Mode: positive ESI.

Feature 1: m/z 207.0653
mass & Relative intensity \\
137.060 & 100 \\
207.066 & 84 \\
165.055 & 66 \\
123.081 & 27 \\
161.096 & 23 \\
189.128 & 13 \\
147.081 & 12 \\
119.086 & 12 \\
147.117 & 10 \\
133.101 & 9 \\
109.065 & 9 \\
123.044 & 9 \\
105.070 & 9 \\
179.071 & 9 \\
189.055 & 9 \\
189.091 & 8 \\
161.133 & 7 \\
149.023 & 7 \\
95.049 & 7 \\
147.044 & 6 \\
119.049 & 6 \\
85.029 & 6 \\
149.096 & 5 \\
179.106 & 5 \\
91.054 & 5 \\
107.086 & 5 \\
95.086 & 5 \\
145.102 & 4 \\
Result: Ion formula C11H11O4+; adduct and structure open. Confidence 0.98. Observed at 375 s.
Annotated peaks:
207.066 C11H11O4+ precursor
189.055 C11H9O3+ loss of H2O
179.071 C10H11O3+ loss of CO
165.055 C9H9O3+ loss of C2H2O
149.023 C8H5O3+ loss of C3H6O
147.044 C9H7O2+ loss of C2H4O2
137.060 C8H9O2+ loss of C3H2O2
123.081 C8H11O+ loss of C3O3
123.044 C7H7O2+ loss of C4H4O2
119.086 C9H11+ loss of C2O4
119.049 C8H7O+ loss of C3H4O3
109.065 C7H9O+ loss of C4H2O3
107.086 C8H11+ loss of C3O4
105.070 C8H9+
95.049 C6H7O+
91.054 C7H7+
85.029 C4H5O2+

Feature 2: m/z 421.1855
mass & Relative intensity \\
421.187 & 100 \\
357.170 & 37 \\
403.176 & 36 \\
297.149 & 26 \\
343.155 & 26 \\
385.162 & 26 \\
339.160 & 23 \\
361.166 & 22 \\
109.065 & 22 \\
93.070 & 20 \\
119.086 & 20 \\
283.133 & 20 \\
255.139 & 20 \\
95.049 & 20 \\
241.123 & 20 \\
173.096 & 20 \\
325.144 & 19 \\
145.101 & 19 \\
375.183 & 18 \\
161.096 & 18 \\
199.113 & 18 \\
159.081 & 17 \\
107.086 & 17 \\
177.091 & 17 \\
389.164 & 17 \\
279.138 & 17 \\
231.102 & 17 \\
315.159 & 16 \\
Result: C22H29O8+; most likely C22H28O8 as [M+H]+. No structure assigned. Confidence 0.82. Observed at 400 s.
Annotated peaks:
421.187 C22H29O8+ precursor
403.176 C22H27O7+ loss of H2O
361.166 C20H25O6+ loss of C2H4O2
357.170 C21H25O5+ loss of CH2O2 + H2O
343.155 C20H23O5+ loss of C2H6O3
339.160 C21H23O4+ loss of CH6O4
325.144 C20H21O4+ loss of C2H8O4
315.159 C19H23O4+
297.149 C19H21O3+
283.133 C18H19O3+
279.138 C19H19O2+
255.139 C17H19O2+
241.123 C16H17O2+
231.102 C14H15O3+
199.113 C14H15O+
177.091 C11H13O2+
173.096 C12H13O+
161.096 C11H13O+
159.081 C11H11O+
145.101 C11H13+
119.086 C9H11+
109.065 C7H9O+
107.086 C8H11+
95.049 C6H7O+
93.070 C7H9+

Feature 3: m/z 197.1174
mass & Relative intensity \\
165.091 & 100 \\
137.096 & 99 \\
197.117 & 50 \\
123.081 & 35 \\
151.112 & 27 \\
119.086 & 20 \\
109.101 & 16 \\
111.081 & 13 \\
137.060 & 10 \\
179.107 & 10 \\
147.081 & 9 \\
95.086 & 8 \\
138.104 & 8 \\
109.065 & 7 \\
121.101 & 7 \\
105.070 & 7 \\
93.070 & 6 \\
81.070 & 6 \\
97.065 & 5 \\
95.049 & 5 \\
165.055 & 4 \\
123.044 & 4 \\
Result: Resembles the [M+H]+ spectrum of Methyl jasmonate (CCC=CCC1C(=O)CCC1CC(=O)OC, m/z 225.1485); the precursor differs by -C2H4. That gives C11H16O3 ([M+H]+). The link is tentative. Observed at 392 s.
Annotated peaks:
197.117 C11H17O3+ precursor
179.107 C11H15O2+ loss of H2O
165.091 C10H13O2+ loss of CH4O
151.112 C10H15O+ loss of CH2O2
147.081 C10H11O+ loss of CH6O2
137.096 C9H13O+ loss of C2H4O2
137.060 C8H9O2+ loss of C3H8O
123.081 C8H11O+ loss of C3H6O2
123.044 C7H7O2+ loss of C4H10O
121.101 C9H13+ loss of C2H4O3
119.086 C9H11+ loss of C2H6O3
111.081 C7H11O+ loss of C4H6O2
109.101 C8H13+ loss of C3H4O3
109.065 C7H9O+ loss of C4H8O2
105.070 C8H9+ loss of C3H8O3
97.065 C6H9O+
95.086 C7H11+
95.049 C6H7O+
93.070 C7H9+
81.070 C6H9+

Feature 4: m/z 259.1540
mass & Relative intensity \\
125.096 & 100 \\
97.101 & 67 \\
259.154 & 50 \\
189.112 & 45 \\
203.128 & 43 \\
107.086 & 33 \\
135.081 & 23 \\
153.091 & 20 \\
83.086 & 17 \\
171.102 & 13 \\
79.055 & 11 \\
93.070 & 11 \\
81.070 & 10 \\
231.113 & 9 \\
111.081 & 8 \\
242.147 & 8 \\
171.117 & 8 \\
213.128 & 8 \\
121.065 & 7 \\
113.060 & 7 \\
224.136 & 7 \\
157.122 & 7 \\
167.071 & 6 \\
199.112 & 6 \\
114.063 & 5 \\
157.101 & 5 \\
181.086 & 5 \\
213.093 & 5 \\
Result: Ion formula C13H23O5+; adduct and structure open. Confidence 1.00. Observed at 389 s.
Annotated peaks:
259.154 C13H23O5+ precursor
203.128 C10H19O4+ loss of C3H4O
189.112 C9H17O4+ loss of C4H6O
181.086 C10H13O3+ loss of C3H10O2
171.102 C9H15O3+ loss of C4H8O2
157.122 C9H17O2+
157.101 C12H13+
153.091 C9H13O2+
135.081 C9H11O+
125.096 C8H13O+
121.065 C8H9O+
113.060 C6H9O2+
111.081 C7H11O+
107.086 C8H11+
97.101 C7H13+
93.070 C7H9+
83.086 C6H11+
81.070 C6H9+
79.055 C6H7+

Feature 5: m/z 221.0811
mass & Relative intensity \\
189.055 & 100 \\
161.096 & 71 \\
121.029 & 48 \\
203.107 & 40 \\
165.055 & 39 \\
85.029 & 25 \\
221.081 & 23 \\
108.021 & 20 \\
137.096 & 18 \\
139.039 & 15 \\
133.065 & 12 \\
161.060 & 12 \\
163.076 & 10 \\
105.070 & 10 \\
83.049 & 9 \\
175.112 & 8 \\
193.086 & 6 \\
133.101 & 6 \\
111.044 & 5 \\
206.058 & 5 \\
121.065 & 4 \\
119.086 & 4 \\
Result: Ion formula C12H13O4+; adduct and structure open. Confidence 0.99. Observed at 400 s.
Annotated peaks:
221.081 C12H13O4+ precursor
193.086 C11H13O3+ loss of CO
189.055 C11H9O3+ loss of CH4O
165.055 C9H9O3+ loss of C3H4O
163.076 C10H11O2+ loss of C2H2O2
161.060 C10H9O2+ loss of C2H4O2
139.039 C7H7O3+ loss of C5H6O
137.096 C9H13O+ loss of C3O3
133.101 C10H13+ loss of C2O4
133.065 C9H9O+ loss of C3H4O3
121.065 C8H9O+
121.029 C7H5O2+
119.086 C9H11+
111.044 C6H7O2+
108.021 C6H4O2+•
105.070 C8H9+
85.029 C4H5O2+
83.049 C5H7O+

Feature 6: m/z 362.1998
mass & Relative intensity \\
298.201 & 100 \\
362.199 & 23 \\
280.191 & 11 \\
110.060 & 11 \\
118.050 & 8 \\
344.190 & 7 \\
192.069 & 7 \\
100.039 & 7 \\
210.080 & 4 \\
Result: Tentative composition C17H32NO5S+. Another ion of the same compound would help confirm this. Confidence 0.79. Observed at 373 s.
Annotated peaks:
362.199 C17H32NO5S+ precursor
344.190 C17H30NO4S+ loss of H2O
298.201 C16H28NO4+ loss of CH4OS
280.191 C16H26NO3+ loss of CH6O2S
210.080 C7H16NO4S+
192.069 C7H14NO3S+
118.050 C4H8NO3+
110.060 C6H8NO+
100.039 C4H6NO2+

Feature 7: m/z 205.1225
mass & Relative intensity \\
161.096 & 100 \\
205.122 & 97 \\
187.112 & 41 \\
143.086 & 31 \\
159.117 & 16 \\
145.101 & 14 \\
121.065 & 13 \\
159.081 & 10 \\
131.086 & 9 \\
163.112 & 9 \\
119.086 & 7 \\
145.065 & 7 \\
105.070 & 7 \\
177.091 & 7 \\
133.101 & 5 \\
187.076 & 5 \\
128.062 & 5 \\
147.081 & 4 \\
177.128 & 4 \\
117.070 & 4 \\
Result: Ion formula C13H17O2+; adduct and structure open. Confidence 1.00. Observed at 380 s.
Annotated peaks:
205.122 C13H17O2+ precursor
187.112 C13H15O+ loss of H2O
177.128 C12H17O+ loss of CO
177.091 C11H13O2+ loss of C2H4
163.112 C11H15O+ loss of C2H2O
161.096 C11H13O+ loss of C2H4O
159.117 C12H15+ loss of CH2O2
159.081 C11H11O+ loss of C2H6O
147.081 C10H11O+ loss of C3H6O
145.101 C11H13+ loss of C2H4O2
145.065 C10H9O+ loss of C3H8O
143.086 C11H11+ loss of C2H6O2
133.101 C10H13+ loss of C3H4O2
131.086 C10H11+ loss of C3H6O2
121.065 C8H9O+ loss of C5H8O
119.086 C9H11+ loss of C4H6O2
117.070 C9H9+ loss of C4H8O2
105.070 C8H9+

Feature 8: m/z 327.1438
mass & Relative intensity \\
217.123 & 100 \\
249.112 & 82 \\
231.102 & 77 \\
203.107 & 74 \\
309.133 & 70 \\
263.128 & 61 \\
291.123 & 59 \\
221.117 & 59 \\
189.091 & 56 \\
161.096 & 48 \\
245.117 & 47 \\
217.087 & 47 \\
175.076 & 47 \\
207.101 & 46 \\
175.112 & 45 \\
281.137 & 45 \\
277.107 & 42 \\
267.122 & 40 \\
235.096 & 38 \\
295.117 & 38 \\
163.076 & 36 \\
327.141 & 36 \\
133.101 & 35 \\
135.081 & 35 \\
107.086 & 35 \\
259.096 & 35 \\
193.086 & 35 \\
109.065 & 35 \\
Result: C16H23O7+; most likely C16H22O7 as [M+H]+. No structure assigned. Confidence 0.96. Observed at 346 s.
Annotated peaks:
327.141 C16H23O7+ precursor
295.117 C15H19O6+ loss of CH4O
291.123 C16H19O5+ loss of 2 H2O
277.107 C15H17O5+ loss of CH6O2
267.122 C14H19O5+ loss of C2H4O2
263.128 C15H19O4+ loss of CH2O2 + H2O
259.096 C15H15O4+ loss of CH8O3
249.112 C14H17O4+ loss of C2H6O3
245.117 C15H17O3+ loss of CH6O4
231.102 C14H15O3+ loss of C2H8O4
221.117 C13H17O3+
217.123 C14H17O2+
217.087 C13H13O3+
207.101 C12H15O3+
203.107 C13H15O2+
193.086 C11H13O3+
189.091 C12H13O2+
175.112 C12H15O+
175.076 C11H11O2+
163.076 C10H11O2+
161.096 C11H13O+
135.081 C9H11O+
133.101 C10H13+
109.065 C7H9O+
107.086 C8H11+

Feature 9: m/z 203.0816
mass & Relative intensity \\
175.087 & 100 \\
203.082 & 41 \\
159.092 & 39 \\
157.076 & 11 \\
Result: C11H11N2O2+; most likely C11H10N2O2 as [M+H]+. No structure assigned. Confidence 0.97. Observed at 353 s.
Possible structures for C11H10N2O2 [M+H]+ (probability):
0.29 6,7-dimethylquinoxaline-2-carboxylic acid, Cc1cc2ncc(C(=O)O)nc2cc1C
0.71 none of these
Annotated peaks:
203.082 C11H11N2O2+ precursor
175.087 C10H11N2O+ loss of CO
159.092 C10H11N2+ loss of CO2
157.076 C10H9N2+ loss of CH2O2

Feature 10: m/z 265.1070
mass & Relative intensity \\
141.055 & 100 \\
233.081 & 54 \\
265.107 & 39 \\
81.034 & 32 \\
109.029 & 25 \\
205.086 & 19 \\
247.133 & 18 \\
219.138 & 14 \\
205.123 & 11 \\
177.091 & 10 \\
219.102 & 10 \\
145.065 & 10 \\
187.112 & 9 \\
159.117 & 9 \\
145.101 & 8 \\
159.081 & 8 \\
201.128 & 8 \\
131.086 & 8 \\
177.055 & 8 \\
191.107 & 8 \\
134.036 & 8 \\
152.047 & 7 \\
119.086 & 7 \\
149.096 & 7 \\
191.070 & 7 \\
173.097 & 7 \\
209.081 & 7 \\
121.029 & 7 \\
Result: Ion formula C14H17O5+; adduct and structure open. Confidence 1.00. Observed at 399 s.
Annotated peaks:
265.107 C14H17O5+ precursor
233.081 C13H13O4+ loss of CH4O
219.102 C13H15O3+ loss of CH2O2
209.081 C11H13O4+ loss of C3H4O
205.086 C12H13O3+ loss of C2H4O2
191.107 C12H15O2+ loss of C2H2O3
191.070 C11H11O3+ loss of C3H6O2
187.112 C13H15O+ loss of CH2O4
177.091 C11H13O2+ loss of C3H4O3
177.055 C10H9O3+ loss of C4H8O2
173.097 C12H13O+ loss of C2H4O4
159.117 C12H15+
159.081 C11H11O+
149.096 C10H13O+
145.101 C11H13+
145.065 C10H9O+
141.055 C7H9O3+
131.086 C10H11+
121.029 C7H5O2+
119.086 C9H11+
109.029 C6H5O2+
81.034 C5H5O+

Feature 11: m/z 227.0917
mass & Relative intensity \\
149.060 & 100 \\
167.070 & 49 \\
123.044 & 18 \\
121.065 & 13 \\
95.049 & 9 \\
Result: C11H15O5+; most likely C11H14O5 as [M+H]+. No structure assigned. Confidence 1.00. Observed at 352 s.
Annotated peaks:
167.070 C9H11O3+ loss of C2H4O2
149.060 C9H9O2+ loss of C2H6O3
123.044 C7H7O2+
121.065 C8H9O+
95.049 C6H7O+

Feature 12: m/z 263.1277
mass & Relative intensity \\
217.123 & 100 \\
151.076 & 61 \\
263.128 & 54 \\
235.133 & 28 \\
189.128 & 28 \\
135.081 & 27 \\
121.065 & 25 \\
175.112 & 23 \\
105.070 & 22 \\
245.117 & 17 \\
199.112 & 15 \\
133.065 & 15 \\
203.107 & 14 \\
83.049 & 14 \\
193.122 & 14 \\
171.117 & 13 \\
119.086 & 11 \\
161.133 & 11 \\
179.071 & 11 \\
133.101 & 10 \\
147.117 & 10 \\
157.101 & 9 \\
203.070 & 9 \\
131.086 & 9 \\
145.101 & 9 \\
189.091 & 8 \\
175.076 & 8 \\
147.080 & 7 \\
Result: Level 3: related to the [M+H]+ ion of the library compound, CC(C(=O)O)=C1CCC2(C)CCC(=O)C(C)C2C1=O, with -H2 (-2.0157 Da). So [M+H]+ of C15H18O4. The formula is firmer than the structure. Observed at 383 s.
Annotated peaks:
263.128 C15H19O4+ precursor
245.117 C15H17O3+ loss of H2O
235.133 C14H19O3+ loss of CO
217.123 C14H17O2+ loss of CH2O2
203.107 C13H15O2+ loss of C2H4O2
199.112 C14H15O+ loss of CH2O2 + H2O
189.128 C13H17O+ loss of C2H2O3
189.091 C12H13O2+ loss of C3H6O2
175.112 C12H15O+ loss of C3H4O3
175.076 C11H11O2+ loss of C4H8O2
171.117 C13H15+ loss of C2H4O4
161.133 C12H17+
157.101 C12H13+
151.076 C9H11O2+
147.117 C11H15+
147.080 C10H11O+
145.101 C11H13+
135.081 C9H11O+
133.101 C10H13+
133.065 C9H9O+
131.086 C10H11+
121.065 C8H9O+
119.086 C9H11+
105.070 C8H9+
83.049 C5H7O+

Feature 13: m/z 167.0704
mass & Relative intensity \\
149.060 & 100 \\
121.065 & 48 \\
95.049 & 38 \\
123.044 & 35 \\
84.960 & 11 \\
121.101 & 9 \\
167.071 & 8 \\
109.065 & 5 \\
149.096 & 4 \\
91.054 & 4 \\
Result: Level 3: related to the [M+H-H2O]+ ion of 3,4-dihydroxyphenylglycol, OCC(O)c1ccc(O)c(O)c1, with +CH2 (+14.0157 Da). Ion formula C9H11O3+. Treat the relationship as a lead only. Co-elutes with scan 11, which gives this ion as a fragment: possibly formed in the source. Observed at 353 s.
Annotated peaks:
167.071 C9H11O3+ precursor
149.060 C9H9O2+ loss of H2O
123.044 C7H7O2+ loss of C2H4O
121.065 C8H9O+ loss of CH2O2
109.065 C7H9O+ loss of C2H2O2
95.049 C6H7O+ loss of C3H4O2

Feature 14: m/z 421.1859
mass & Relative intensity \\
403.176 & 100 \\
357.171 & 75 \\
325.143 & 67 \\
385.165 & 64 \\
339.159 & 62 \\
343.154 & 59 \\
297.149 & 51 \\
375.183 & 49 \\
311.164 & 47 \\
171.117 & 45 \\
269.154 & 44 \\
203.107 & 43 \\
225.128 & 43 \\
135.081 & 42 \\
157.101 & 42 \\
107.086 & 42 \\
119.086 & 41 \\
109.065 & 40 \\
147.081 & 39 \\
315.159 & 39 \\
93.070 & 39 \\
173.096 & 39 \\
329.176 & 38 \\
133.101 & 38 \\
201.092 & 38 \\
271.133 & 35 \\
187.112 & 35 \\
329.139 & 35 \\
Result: No annotation. Observed at 394 s.

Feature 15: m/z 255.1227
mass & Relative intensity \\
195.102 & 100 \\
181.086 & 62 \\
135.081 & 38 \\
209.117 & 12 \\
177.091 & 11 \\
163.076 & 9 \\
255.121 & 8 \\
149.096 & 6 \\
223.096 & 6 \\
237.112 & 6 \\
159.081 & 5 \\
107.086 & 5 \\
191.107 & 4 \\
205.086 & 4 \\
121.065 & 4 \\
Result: C13H19O5+; most likely C13H18O5 as [M+H]+. No structure assigned. Confidence 0.92. Observed at 391 s.
Annotated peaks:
255.121 C13H19O5+ precursor
237.112 C13H17O4+ loss of H2O
223.096 C12H15O4+ loss of CH4O
209.117 C12H17O3+ loss of CH2O2
205.086 C12H13O3+ loss of CH6O2
195.102 C11H15O3+ loss of C2H4O2
191.107 C12H15O2+ loss of CH2O2 + H2O
181.086 C10H13O3+ loss of C3H6O2
177.091 C11H13O2+ loss of C2H6O3
163.076 C10H11O2+ loss of C3H8O3
159.081 C11H11O+ loss of C2H8O4
149.096 C10H13O+
135.081 C9H11O+
121.065 C8H9O+
107.086 C8H11+

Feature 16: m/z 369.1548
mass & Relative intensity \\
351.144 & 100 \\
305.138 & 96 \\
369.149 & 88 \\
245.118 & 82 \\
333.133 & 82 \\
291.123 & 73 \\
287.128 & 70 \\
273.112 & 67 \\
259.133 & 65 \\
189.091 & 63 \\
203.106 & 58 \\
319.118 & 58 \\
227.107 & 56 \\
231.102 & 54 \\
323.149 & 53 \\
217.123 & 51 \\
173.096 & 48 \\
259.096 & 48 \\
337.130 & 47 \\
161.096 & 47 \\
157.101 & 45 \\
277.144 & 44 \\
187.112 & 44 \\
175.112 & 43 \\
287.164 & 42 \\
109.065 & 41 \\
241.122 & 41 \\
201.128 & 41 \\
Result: Unassigned. Observed at 350 s.

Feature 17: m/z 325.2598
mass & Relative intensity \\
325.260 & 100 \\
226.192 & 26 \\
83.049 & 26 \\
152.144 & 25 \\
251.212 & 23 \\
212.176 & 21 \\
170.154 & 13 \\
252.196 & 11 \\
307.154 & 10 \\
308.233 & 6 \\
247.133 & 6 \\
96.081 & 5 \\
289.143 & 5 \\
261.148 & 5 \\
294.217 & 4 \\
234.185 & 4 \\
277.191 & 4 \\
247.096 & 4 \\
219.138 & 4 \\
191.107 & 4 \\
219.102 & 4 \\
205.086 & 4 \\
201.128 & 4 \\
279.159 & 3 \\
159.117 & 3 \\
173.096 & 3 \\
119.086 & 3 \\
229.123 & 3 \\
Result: Tentative composition C17H33N4O2+. Confidence 0.67. Observed at 389 s.
Annotated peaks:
325.260 C17H33N4O2+ precursor
308.233 C17H30N3O2+ loss of NH3
294.217 C16H28N3O2+ loss of CH5N
252.196 C15H26NO2+ loss of C2H7N3
251.212 C15H27N2O+ loss of C2H6N2O
234.185 C15H24NO+ loss of C2H9N3O
226.192 C12H24N3O+ loss of C5H9NO
212.176 C11H22N3O+
173.096 C12H13O+
170.154 C10H20NO+
159.117 C12H15+
152.144 C10H18N+
119.086 C9H11+
96.081 C6H10N+
83.049 C5H7O+

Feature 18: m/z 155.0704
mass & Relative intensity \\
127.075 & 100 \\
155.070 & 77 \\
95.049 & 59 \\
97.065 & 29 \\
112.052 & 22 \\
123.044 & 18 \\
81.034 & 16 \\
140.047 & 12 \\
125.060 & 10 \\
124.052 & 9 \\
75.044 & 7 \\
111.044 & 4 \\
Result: Ion formula C8H11O3+; adduct and structure open. Confidence 1.00. Observed at 355 s.
Annotated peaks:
155.070 C8H11O3+ precursor
140.047 C7H8O3+•
127.075 C7H11O2+ loss of CO
125.060 C7H9O2+ loss of CH2O
123.044 C7H7O2+ loss of CH4O
111.044 C6H7O2+ loss of C2H4O
97.065 C6H9O+ loss of C2H2O2
95.049 C6H7O+ loss of C2H4O2
81.034 C5H5O+ loss of C3H6O2
75.044 C3H7O2+ loss of C5H4O

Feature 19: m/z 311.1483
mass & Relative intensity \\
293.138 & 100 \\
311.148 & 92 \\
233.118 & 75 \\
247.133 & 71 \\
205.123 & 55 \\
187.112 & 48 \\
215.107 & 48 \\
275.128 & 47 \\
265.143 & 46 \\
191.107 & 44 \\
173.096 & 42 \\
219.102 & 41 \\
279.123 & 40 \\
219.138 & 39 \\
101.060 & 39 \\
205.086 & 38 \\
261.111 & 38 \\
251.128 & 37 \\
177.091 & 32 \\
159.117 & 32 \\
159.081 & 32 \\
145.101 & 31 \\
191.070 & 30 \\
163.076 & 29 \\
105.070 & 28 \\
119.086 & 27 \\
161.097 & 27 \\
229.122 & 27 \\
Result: C16H23O6+; most likely C16H22O6 as [M+H]+. No structure assigned. Confidence 0.93. Observed at 367 s.
Annotated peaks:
311.148 C16H23O6+ precursor
293.138 C16H21O5+ loss of H2O
279.123 C15H19O5+ loss of CH4O
275.128 C16H19O4+ loss of 2 H2O
265.143 C15H21O4+ loss of CH2O2
251.128 C14H19O4+ loss of C2H4O2
247.133 C15H19O3+ loss of CH2O2 + H2O
233.118 C14H17O3+ loss of C2H6O3
229.122 C15H17O2+ loss of CH6O4
219.138 C14H19O2+ loss of C2H4O4
219.102 C13H15O3+ loss of C3H8O3
215.107 C14H15O2+ loss of C2H8O4
205.123 C13H17O2+
205.086 C12H13O3+
191.107 C12H15O2+
191.070 C11H11O3+
187.112 C13H15O+
177.091 C11H13O2+
173.096 C12H13O+
163.076 C10H11O2+
161.097 C11H13O+
159.117 C12H15+
159.081 C11H11O+
145.101 C11H13+
119.086 C9H11+
105.070 C8H9+
101.060 C5H9O2+

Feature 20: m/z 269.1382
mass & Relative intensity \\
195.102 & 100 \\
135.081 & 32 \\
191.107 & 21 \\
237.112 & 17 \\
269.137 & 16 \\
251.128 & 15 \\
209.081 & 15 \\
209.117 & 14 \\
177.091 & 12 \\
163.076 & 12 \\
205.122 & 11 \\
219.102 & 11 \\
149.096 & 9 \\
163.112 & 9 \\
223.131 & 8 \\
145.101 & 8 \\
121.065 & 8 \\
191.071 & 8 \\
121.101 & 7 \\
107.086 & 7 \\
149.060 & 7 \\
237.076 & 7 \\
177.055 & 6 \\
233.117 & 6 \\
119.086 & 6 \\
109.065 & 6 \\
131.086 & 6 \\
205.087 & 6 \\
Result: Ion formula C14H21O5+; adduct and structure open. Confidence 1.00. Observed at 379 s.
Annotated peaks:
269.137 C14H21O5+ precursor
251.128 C14H19O4+ loss of H2O
237.112 C13H17O4+ loss of CH4O
233.117 C14H17O3+ loss of 2 H2O
219.102 C13H15O3+ loss of CH6O2
209.117 C12H17O3+ loss of C2H4O2
209.081 C11H13O4+ loss of C3H8O
205.122 C13H17O2+ loss of CH2O2 + H2O
205.087 C12H13O3+ loss of C2H8O2
195.102 C11H15O3+ loss of C3H6O2
191.107 C12H15O2+ loss of C2H6O3
191.071 C11H11O3+ loss of C3H10O2
177.091 C11H13O2+ loss of C3H8O3
163.112 C11H15O+
163.076 C10H11O2+
149.096 C10H13O+
149.060 C9H9O2+
145.101 C11H13+
135.081 C9H11O+
131.086 C10H11+
121.101 C9H13+
121.065 C8H9O+
119.086 C9H11+
109.065 C7H9O+
107.086 C8H11+

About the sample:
Source given for the study: environmental samples
Acquired on: Q-Exactive
Preparation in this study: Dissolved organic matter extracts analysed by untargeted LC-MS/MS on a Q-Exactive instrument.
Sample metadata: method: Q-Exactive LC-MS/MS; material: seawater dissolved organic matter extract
Project: DOM Scripps Pier - 02162016
Repository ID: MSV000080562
